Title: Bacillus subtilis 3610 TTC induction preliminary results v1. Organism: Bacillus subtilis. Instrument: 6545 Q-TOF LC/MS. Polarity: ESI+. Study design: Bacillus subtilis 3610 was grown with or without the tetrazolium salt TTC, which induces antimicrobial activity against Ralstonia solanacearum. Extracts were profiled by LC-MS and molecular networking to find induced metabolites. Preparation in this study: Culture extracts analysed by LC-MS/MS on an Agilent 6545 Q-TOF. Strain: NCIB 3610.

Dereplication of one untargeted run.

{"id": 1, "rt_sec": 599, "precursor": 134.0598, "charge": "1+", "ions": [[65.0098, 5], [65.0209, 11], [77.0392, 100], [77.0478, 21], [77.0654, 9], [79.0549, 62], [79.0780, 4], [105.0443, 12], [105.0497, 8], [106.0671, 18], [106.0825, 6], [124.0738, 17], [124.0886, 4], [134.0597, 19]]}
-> Main product ions: 79.0549 C6H7+, 77.0392 C6H5+. Ion formula C8H8NO+; adduct and structure open.

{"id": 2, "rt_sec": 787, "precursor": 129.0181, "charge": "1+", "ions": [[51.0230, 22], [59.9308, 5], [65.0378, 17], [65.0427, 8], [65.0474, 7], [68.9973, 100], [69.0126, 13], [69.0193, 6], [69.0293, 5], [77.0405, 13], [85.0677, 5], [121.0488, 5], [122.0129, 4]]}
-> Peaks explained: 68.9973 C3HO2+, 51.0230 C4H3+. Ion formula C5H5O4+; adduct and structure open.

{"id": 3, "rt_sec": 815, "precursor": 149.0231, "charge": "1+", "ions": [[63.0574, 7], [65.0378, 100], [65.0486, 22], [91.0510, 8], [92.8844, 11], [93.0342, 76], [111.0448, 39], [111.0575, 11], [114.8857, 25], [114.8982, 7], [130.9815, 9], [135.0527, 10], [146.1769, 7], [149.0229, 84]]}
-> Main product ions: 93.0342 C6H5O+, 65.0378 C5H5+. Ion formula C8H5O3+; adduct and structure open.

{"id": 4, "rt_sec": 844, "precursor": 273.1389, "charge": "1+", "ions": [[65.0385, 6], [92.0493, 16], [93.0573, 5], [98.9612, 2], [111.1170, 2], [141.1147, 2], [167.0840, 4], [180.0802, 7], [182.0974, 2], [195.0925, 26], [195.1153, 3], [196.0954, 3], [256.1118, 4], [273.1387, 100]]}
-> Assigned ions: 195.0925 C13H11N2+, 180.0802 C13H10N+, 92.0493 C6H6N+. C19H17N2+; most likely C19H16N2 as [M+H]+. No structure assigned. Likely class: Benzene and substituted derivatives.
Candidates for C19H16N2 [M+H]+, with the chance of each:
- N-(benzhydrylideneamino)aniline, c1ccc(NN=C(c2ccccc2)c2ccccc2)cc1 (0.41)
- 1,1-diphenyl-N-(1H-pyridin-4-ylidenemethyl)methanimine, C1=CC(=CN=C(c2ccccc2)c2ccccc2)C=CN1 (0.04)
- something else (0.55)

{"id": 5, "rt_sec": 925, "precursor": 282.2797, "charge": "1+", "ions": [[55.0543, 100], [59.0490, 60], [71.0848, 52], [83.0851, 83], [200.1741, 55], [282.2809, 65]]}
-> Main product ions: 83.0851 C6H11+, 71.0848 C5H11+, 59.0490 C3H7O+, 55.0543 C4H7+. Ion formula C18H36NO+; adduct and structure open.

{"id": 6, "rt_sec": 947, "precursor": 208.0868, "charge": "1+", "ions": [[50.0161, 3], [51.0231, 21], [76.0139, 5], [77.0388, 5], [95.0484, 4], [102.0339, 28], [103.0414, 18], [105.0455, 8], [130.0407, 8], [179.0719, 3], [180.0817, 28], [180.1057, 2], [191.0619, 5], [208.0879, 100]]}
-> Main product ions: 102.0339 C7H4N+, 51.0231 C4H3+. C13H10N3+; most likely C13H9N3 as [M+H]+. No structure assigned.
Candidates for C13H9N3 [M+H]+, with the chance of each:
- 3-phenyl-1,2,4-benzotriazine, c1ccc(-c2nnc3ccccc3n2)cc1 (0.35)
- N-phenylindazol-3-imine, c1ccc(N=C2N=Nc3ccccc32)cc1 (0.10)
- 4-phenyl-1,2,3-benzotriazine, c1ccc(-c2nnnc3ccccc23)cc1 (0.06)
- 4-phenyldiazenylbenzonitrile, N#Cc1ccc(N=Nc2ccccc2)cc1 (0.05)
- 3-phenyldiazenylbenzonitrile, N#Cc1cccc(N=Nc2ccccc2)c1 (0.04)
- something else (0.40)

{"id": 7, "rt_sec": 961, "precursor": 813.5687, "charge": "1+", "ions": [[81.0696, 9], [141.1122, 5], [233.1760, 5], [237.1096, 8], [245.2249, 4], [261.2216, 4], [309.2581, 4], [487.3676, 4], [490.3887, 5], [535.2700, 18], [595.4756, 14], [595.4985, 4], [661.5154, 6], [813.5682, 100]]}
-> Unassigned.

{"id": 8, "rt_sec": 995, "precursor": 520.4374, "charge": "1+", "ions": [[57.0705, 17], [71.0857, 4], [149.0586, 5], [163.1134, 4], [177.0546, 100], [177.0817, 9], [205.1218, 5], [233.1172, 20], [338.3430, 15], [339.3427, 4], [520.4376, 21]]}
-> C32H58NO4+; most likely C32H54O4 as [M+NH4]+. No structure assigned.

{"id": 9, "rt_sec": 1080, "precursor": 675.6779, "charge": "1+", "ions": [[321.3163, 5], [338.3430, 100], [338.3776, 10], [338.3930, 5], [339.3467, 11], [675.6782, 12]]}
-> Peaks explained: 338.3776 C23H48N+, 338.3430 C22H44NO+. Ion formula C44H87N2O2+; adduct and structure open. Likely class: Fatty Acyls.
